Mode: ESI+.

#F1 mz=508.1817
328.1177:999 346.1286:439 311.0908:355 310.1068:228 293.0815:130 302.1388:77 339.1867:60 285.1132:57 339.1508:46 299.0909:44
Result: Ion C24H30NO11+, likely [M+H]+ of C24H29NO11; structure open. Confidence 0.95. Retention time: 2.9 min.
Annotated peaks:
- 285.1132 = C17H17O4+
- 299.0909 = C17H15O5+
- 302.1388 = C17H20NO4+
- 310.1068 = C18H16NO4+
- 311.0908 = C18H15O5+
- 328.1177 = C18H18NO5+
- 346.1286 = C18H20NO6+

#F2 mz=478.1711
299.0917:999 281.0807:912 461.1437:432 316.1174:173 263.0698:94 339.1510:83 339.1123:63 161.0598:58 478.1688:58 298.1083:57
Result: Composition C23H28NO10+; not identified further. Confidence 0.97. Retention time: 3.3 min.
Annotated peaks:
- 161.0598 = C10H9O2+
- 281.0807 = C17H13O4+
- 298.1083 = C17H16NO4+
- 299.0917 = C17H15O5+
- 316.1174 = C17H18NO5+
- 461.1437 = C23H25O10+ (NH3 lost)
- 478.1688 = precursor

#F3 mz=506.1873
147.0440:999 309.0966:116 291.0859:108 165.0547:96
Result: Ion C21H32NO13+, likely [M+NH4]+ of C21H28O13; structure open. Confidence 0.99. Retention time: 3.4 min.
Annotated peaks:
- 147.0440 = C9H7O2+
- 165.0547 = C9H9O3+
- 309.0966 = C15H17O7+

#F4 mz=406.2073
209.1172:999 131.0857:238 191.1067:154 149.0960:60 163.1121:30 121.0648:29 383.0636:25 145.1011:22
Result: Ion C18H32NO9+, likely [M+NH4]+ of C18H28O9; structure open. Class: Fatty Acyls. Confidence 0.99. Retention time: 3.8 min.
Annotated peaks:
- 131.0857 = C10H11+
- 149.0960 = C10H13O+
- 191.1067 = C12H15O2+
- 209.1172 = C12H17O3+
Structure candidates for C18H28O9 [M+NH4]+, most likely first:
- 0.14 CC=CC(CC1C(=O)CCC1CC(=O)O)OC1OC(CO)C(O)C(O)C1O
- 0.14 beta-Glucopyranosyl-11-hydroxyjasmonic acid, CC(C=CCC1C(=O)CCC1CC(=O)O)OC1OC(CO)C(O)C(O)C1O
- 0.09 O=C(O)CC1CCC(=O)C1CCC=CCOC1OC(CO)C(O)C(O)C1O
- 0.05 O=C(O)CC1CCC(=O)C1CC=CCCOC1C(CO)OC(O)C(O)C1O
- 0.58 not listed

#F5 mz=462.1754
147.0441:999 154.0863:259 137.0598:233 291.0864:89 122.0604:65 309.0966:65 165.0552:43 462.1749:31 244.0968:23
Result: Ion C23H28NO9+, likely [M+H]+ of C23H27NO9; structure open. Class: Cinnamic acids and derivatives. Confidence 0.96. Retention time: 4.0 min.
Annotated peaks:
- 122.0604 = C7H8NO+
- 137.0598 = C8H9O2+
- 147.0441 = C9H7O2+
- 154.0863 = C8H12NO2+
- 165.0552 = C9H9O3+
- 291.0864 = C15H15O6+
- 309.0966 = C15H17O7+
- 462.1749 = precursor
Structure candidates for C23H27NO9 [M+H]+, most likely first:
- 0.05 NCCc1ccc(OC2OC(COC(=O)C=Cc3ccc(O)cc3)C(O)C(O)C2O)c(O)c1 (in silico)
- 0.05 NCCc1ccc(O)c(OC2OC(COC(=O)C=Cc3ccc(O)cc3)C(O)C(O)C2O)c1 (in silico)
- 0.90 not listed

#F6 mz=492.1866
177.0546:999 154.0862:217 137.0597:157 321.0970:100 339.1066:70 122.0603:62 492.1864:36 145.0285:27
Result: Composition C24H30NO10+; not identified further. Confidence 0.99. Retention time: 4.0 min.
Annotated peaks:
- 122.0603 = C7H8NO+
- 137.0597 = C8H9O2+
- 154.0862 = C8H12NO2+
- 177.0546 = C10H9O3+
- 321.0970 = C16H17O7+
- 492.1864 = precursor

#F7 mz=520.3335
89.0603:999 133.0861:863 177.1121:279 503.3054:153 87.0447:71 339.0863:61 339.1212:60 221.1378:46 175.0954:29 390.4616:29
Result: C22H46O12, seen as [M+NH4]+. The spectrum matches undecaethylene glycol, OCCOCCOCCOCCOCCOCCOCCOCCOCCOCCOCCO (MSI level 2). Belongs to Organooxygen compounds. Retention time: 4.1 min.
Annotated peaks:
- 87.0447 = C4H7O2+
- 89.0603 = C4H9O2+
- 133.0861 = C6H13O3+
- 177.1121 = C8H17O4+
- 221.1378 = C10H21O5+
- 503.3054 = C22H47O12+ (NH3 lost)

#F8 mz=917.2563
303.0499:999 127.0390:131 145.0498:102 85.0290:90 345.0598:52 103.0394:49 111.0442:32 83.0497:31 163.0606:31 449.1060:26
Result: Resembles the [M+H]+ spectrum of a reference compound (CC1OC(OCC2OC(Oc3c(-c4ccc(O)c(O)c4)oc4cc(O)cc(O)c4c3=O)C(OC3OC(C)C(O)C(OC4OC(CO)C(O)C(O)C4O)C3O)C(O)C2O)C(O)C(O)C1O, m/z 919.2714); the precursor differs by -H2. So [M+H]+ of C39H48O25. The formula is firmer than the structure. Retention time: 4.2 min.
Annotated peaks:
- 83.0497 = C5H7O+
- 85.0290 = C4H5O2+
- 111.0442 = C6H7O2+
- 127.0390 = C6H7O3+
- 145.0498 = C6H9O4+
- 163.0606 = C6H11O5+
- 303.0499 = C15H11O7+

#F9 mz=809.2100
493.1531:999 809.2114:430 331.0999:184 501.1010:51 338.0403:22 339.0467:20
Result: Ion C34H42NaO21+, likely [M+Na]+ of C34H42O21; structure open. Class: Flavonoids. Confidence 0.98. Retention time: 4.2 min.
Annotated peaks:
- 331.0999 = C12H20NaO9+
- 493.1531 = C18H30NaO14+
- 501.1010 = C22H22NaO12+
- 809.2114 = precursor
Structure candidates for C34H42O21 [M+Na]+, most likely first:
- 0.15 COc1cc(-c2oc3cc(O)cc(O)c3c(=O)c2OC2OC(CO)C(O)C(O)C2OC2OC(COC3OC(C)C(O)C(O)C3O)C(O)C(O)C2O)ccc1O (in silico)
- 0.05 COc1cc(-c2oc3cc(O)cc(O)c3c(=O)c2OC2OC(COC3OC(C)C(O)C(OC4OC(CO)C(O)C(O)C4O)C3O)C(O)C(O)C2O)ccc1O
- 0.04 COc1cc(-c2oc3cc(O)cc(O)c3c(=O)c2OC2OC(CO)C(O)C(O)C2OC2OC(C)C(O)C(O)C2OC2OC(CO)C(O)C(O)C2O)ccc1O
- 0.03 Isorhamnetin 3-(4Rha-galactosylrobinobioside), COc1cc(-c2oc3cc(O)cc(O)c3c(=O)c2OC2OC(COC3OC(C)C(OC4OC(CO)C(O)C(O)C4O)C(O)C3O)C(O)C(O)C2O)ccc1O
- 0.73 not listed

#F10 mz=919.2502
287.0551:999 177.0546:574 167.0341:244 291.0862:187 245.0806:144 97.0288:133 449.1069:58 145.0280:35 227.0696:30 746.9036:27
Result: Composition C42H47O23+; not identified further. Class: Flavonoids. Confidence 1.00. Retention time: 4.3 min.
Annotated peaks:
- 97.0288 = C5H5O2+
- 167.0341 = C8H7O4+
- 177.0546 = C10H9O3+
- 245.0806 = C14H13O4+
- 287.0551 = C15H11O6+
- 291.0862 = C15H15O6+
- 449.1069 = C21H21O11+

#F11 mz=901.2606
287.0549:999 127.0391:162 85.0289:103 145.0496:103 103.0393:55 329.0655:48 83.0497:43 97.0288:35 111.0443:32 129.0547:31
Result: Composition C39H49O24+; not identified further. Confidence 0.99. Retention time: 4.3 min.
Annotated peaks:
- 83.0497 = C5H7O+
- 85.0289 = C4H5O2+
- 103.0393 = C4H7O3+
- 127.0391 = C6H7O3+
- 145.0496 = C6H9O4+
- 287.0549 = C15H11O6+
- 329.0655 = C17H13O7+

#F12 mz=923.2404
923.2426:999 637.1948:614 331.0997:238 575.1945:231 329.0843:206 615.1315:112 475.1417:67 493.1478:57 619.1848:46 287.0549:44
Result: Ion C39H48NaO24+, likely [M+Na]+ of C39H48O24; structure open. Confidence 0.97. Retention time: 4.4 min.
Annotated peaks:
- 287.0549 = C15H11O6+
- 329.0843 = C12H18NaO9+
- 331.0997 = C12H20NaO9+
- 475.1417 = C18H28NaO13+
- 493.1478 = C25H26NaO9+
- 575.1945 = C23H36NaO15+
- 615.1315 = C27H28NaO15+
- 619.1848 = C24H36NaO17+
- 637.1948 = C24H38NaO18+
- 923.2426 = precursor

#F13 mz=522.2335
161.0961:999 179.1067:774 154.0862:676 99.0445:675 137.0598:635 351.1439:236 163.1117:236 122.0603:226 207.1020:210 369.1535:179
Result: Ion formula probably C26H36NO10+. Confidence 0.65. Retention time: 4.6 min.
Annotated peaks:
- 99.0445 = C5H7O2+
- 122.0603 = C7H8NO+
- 137.0598 = C8H9O2+
- 154.0862 = C8H12NO2+
- 161.0961 = C11H13O+
- 163.1117 = C11H15O+
- 179.1067 = C11H15O2+
- 207.1020 = C12H15O3+
- 351.1439 = C18H23O7+

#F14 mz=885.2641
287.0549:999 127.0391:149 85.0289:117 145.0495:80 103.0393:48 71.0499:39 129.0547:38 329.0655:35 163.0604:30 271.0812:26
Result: Composition C39H49O23+; not identified further. Confidence 0.98. Retention time: 4.6 min.
Annotated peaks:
- 85.0289 = C4H5O2+
- 103.0393 = C4H7O3+
- 127.0391 = C6H7O3+
- 145.0495 = C6H9O4+
- 287.0549 = C15H11O6+

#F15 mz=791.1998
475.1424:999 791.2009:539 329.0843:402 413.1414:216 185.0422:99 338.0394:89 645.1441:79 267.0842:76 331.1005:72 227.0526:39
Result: Ion C34H40NaO20+, likely [M+Na]+ of C34H40O20; structure open. Confidence 0.99. Retention time: 4.6 min.
Annotated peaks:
- 185.0422 = C6H10NaO5+
- 267.0842 = C11H16NaO6+
- 329.0843 = C12H18NaO9+
- 331.1005 = C12H20NaO9+
- 413.1414 = C17H26NaO10+
- 475.1424 = C18H28NaO13+
- 645.1441 = C28H30NaO16+
- 791.2009 = precursor

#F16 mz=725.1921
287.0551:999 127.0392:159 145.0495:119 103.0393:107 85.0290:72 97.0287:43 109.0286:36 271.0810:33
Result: Level 3: related to the [M+H]+ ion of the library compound, O=c1c(OC2OC(CO)C(O)C(OC3OC(CO)C(O)C(O)C3OC3OCC(O)C(O)C3O)C2O)c(-c2ccc(O)cc2)oc2cc(O)cc(O)c12, with -H2O (-18.0106 Da). That gives C32H37O19+. Most simply water lost: an anhydro form, or an in-source dehydration ion of the same compound, position undetermined. The formula is firmer than the structure. Retention time: 4.7 min.
Annotated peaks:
- 85.0290 = C4H5O2+
- 97.0287 = C5H5O2+
- 109.0286 = C6H5O2+
- 127.0392 = C6H7O3+
- 145.0495 = C6H9O4+
- 287.0551 = C15H11O6+

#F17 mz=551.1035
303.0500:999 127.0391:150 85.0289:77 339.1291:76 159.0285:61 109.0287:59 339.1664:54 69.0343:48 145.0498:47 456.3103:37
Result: Putatively Quercetin 3-O-malonylglucoside (C24H22O15, [M+H]+): O(CC1OC(Oc2c(-c3ccc(O)c(O)c3)oc3cc(O)cc(O)c3c2=O)C(O)C(O)C1O)C(=O)CC(=O)O No standard was run, so an isomer is possible. Belongs to Phenylpropanoids and polyketides > Flavonoids. Retention time: 4.7 min.
Annotated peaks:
- 69.0343 = C4H5O+
- 85.0289 = C4H5O2+
- 109.0287 = C6H5O2+
- 127.0391 = C6H7O3+
- 145.0498 = C6H9O4+
- 159.0285 = C6H7O5+
- 303.0500 = C15H11O7+

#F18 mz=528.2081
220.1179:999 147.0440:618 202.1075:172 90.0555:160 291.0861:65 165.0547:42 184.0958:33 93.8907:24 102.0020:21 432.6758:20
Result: Ion C24H34NO12+, likely [M+H]+ of C24H33NO12; structure open. Confidence 0.98. Retention time: 4.8 min.
Annotated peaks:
- 90.0555 = C3H8NO2+
- 147.0440 = C9H7O2+
- 165.0547 = C9H9O3+
- 202.1075 = C9H16NO4+
- 220.1179 = C9H18NO5+
- 291.0861 = C15H15O6+

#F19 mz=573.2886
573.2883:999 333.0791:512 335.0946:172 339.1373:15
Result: Ion C26H46NaO12+, likely [M+Na]+ of C26H46O12; structure open. Confidence 0.97. Retention time: 4.8 min.
Annotated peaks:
- 333.0791 = C11H18NaO10+
- 335.0946 = C11H20NaO10+
- 573.2883 = precursor

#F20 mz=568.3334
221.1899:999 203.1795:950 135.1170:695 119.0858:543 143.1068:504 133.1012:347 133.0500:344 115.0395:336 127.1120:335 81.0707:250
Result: Ion C26H50NO12+, likely [M+NH4]+ of C26H46O12; structure open. Confidence 0.97. Retention time: 4.8 min.
Annotated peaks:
- 81.0707 = C6H9+
- 115.0395 = C5H7O3+
- 119.0858 = C9H11+
- 127.1120 = C8H15O+
- 133.0500 = C5H9O4+
- 133.1012 = C10H13+
- 135.1170 = C10H15+
- 143.1068 = C8H15O2+
- 203.1795 = C15H23+
- 221.1899 = C15H25O+

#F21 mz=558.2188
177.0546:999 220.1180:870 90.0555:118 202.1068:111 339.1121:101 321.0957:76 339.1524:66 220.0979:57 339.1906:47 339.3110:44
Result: Ion C25H36NO13+, likely [M+H]+ of C25H35NO13; structure open. Confidence 0.96. Retention time: 4.8 min.
Annotated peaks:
- 90.0555 = C3H8NO2+
- 177.0546 = C10H9O3+
- 202.1068 = C9H16NO4+
- 220.0979 = C12H14NO3+
- 220.1180 = C9H18NO5+
Structure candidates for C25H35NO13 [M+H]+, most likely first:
- 0.11 COc1cc(C=CC(=O)OCC2OC(OCC(C)(C)C(O)C(=O)NCCC(=O)O)C(O)C(O)C2O)ccc1O (in silico)
- 0.89 not listed

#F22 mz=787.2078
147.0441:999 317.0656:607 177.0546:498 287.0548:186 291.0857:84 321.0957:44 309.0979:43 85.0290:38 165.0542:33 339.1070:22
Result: Composition C37H39O19+; not identified further. Confidence 0.97. Retention time: 4.8 min.
Annotated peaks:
- 147.0441 = C9H7O2+
- 177.0546 = C10H9O3+
- 287.0548 = C15H11O6+
- 291.0857 = C15H15O6+
- 309.0979 = C15H17O7+
- 317.0656 = C16H13O7+

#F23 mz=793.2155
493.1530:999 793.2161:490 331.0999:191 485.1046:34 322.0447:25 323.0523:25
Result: Ion C34H42NaO20+, likely [M+Na]+ of C34H42O20; structure open. Class: Flavonoids. Confidence 0.98. Retention time: 4.9 min.
Annotated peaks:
- 331.0999 = C12H20NaO9+
- 493.1530 = C18H30NaO14+
- 793.2161 = precursor

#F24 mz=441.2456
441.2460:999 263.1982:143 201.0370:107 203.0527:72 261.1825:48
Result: Ion C21H38NaO8+, likely [M+Na]+ of C21H38O8; structure open. Confidence 0.99. Retention time: 4.9 min.
Annotated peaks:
- 201.0370 = C6H10NaO6+
- 203.0527 = C6H12NaO6+
- 261.1825 = C15H26NaO2+
- 263.1982 = C15H28NaO2+
- 441.2460 = precursor

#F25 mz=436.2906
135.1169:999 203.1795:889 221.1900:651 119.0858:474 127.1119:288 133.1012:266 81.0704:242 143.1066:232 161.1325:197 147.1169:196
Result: Ion C21H42NO8+, likely [M+NH4]+ of C21H38O8; structure open. Confidence 0.99. Retention time: 4.9 min.
Annotated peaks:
- 81.0704 = C6H9+
- 119.0858 = C9H11+
- 127.1119 = C8H15O+
- 133.1012 = C10H13+
- 135.1169 = C10H15+
- 143.1066 = C8H15O2+
- 147.1169 = C11H15+
- 161.1325 = C12H17+
- 203.1795 = C15H23+
- 221.1900 = C15H25O+

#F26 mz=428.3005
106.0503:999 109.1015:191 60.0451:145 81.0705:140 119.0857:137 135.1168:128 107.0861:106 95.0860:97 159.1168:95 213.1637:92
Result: Ion C23H42NO6+, likely [M+H]+ of C23H41NO6; structure open. Confidence 0.89. Retention time: 4.9 min.
Annotated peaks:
- 60.0451 = C2H6NO+
- 81.0705 = C6H9+
- 95.0860 = C7H11+
- 106.0503 = C3H8NO3+
- 107.0861 = C8H11+
- 109.1015 = C8H13+
- 119.0857 = C9H11+
- 135.1168 = C10H15+
- 159.1168 = C12H15+
- 213.1637 = C16H21+

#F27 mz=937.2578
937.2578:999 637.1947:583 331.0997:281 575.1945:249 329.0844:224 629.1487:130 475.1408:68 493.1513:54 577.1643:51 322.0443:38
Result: Ion C40H50NaO24+, likely [M+Na]+ of C40H50O24; structure open. Class: Flavonoids. Confidence 0.95. Retention time: 4.9 min.
Annotated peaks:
- 329.0844 = C12H18NaO9+
- 331.0997 = C12H20NaO9+
- 493.1513 = C27H25O9+
- 575.1945 = C23H36NaO15+
- 637.1947 = C24H38NaO18+
- 937.2578 = precursor

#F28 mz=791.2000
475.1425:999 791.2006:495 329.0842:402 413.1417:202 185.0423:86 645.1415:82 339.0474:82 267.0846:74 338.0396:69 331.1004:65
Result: Ion C34H40NaO20+, likely [M+Na]+ of C34H40O20; structure open. Confidence 1.00. Retention time: 5.1 min.
Annotated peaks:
- 185.0423 = C6H10NaO5+
- 267.0846 = C11H16NaO6+
- 329.0842 = C12H18NaO9+
- 331.1004 = C12H20NaO9+
- 339.0474 = C16H12NaO7+
- 413.1417 = C17H26NaO10+
- 475.1425 = C18H28NaO13+
- 645.1415 = C28H30NaO16+
- 791.2006 = precursor

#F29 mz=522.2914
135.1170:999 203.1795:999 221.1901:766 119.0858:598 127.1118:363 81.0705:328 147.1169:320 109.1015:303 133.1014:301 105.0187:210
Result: Ion C24H44NO11+, likely [M+NH4]+ of C24H40O11; structure open. Confidence 0.95. Retention time: 5.1 min.
Annotated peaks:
- 81.0705 = C6H9+
- 105.0187 = C3H5O4+
- 109.1015 = C8H13+
- 119.0858 = C9H11+
- 127.1118 = C8H15O+
- 133.1014 = C10H13+
- 135.1170 = C10H15+
- 147.1169 = C11H15+
- 203.1795 = C15H23+
- 221.1901 = C15H25O+

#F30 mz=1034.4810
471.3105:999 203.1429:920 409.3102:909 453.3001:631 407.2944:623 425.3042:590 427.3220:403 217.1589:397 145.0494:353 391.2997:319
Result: Ion C48H76NO23+, likely [M+NH4]+ of C48H72O23; structure open. Confidence 0.98. Retention time: 5.3 min.
Annotated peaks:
- 145.0494 = C6H9O4+
- 203.1429 = C14H19O+
- 217.1589 = C15H21O+
- 391.2997 = C28H39O+
- 407.2944 = C28H39O2+
- 409.3102 = C28H41O2+
- 425.3042 = C28H41O3+
- 427.3220 = C28H43O3+
- 453.3001 = C29H41O4+
- 471.3105 = C29H43O5+

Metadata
Organism: Celosia argentea
Instrument: Orbitrap Fusion
Preparation in this study: Methanolic extracts of plant tissue analysed on an Orbitrap Fusion mass spectrometer.
Method: Orbitrap Fusion
Material: flower
Extract: methanol
Project: Moroidin producing plant extracts
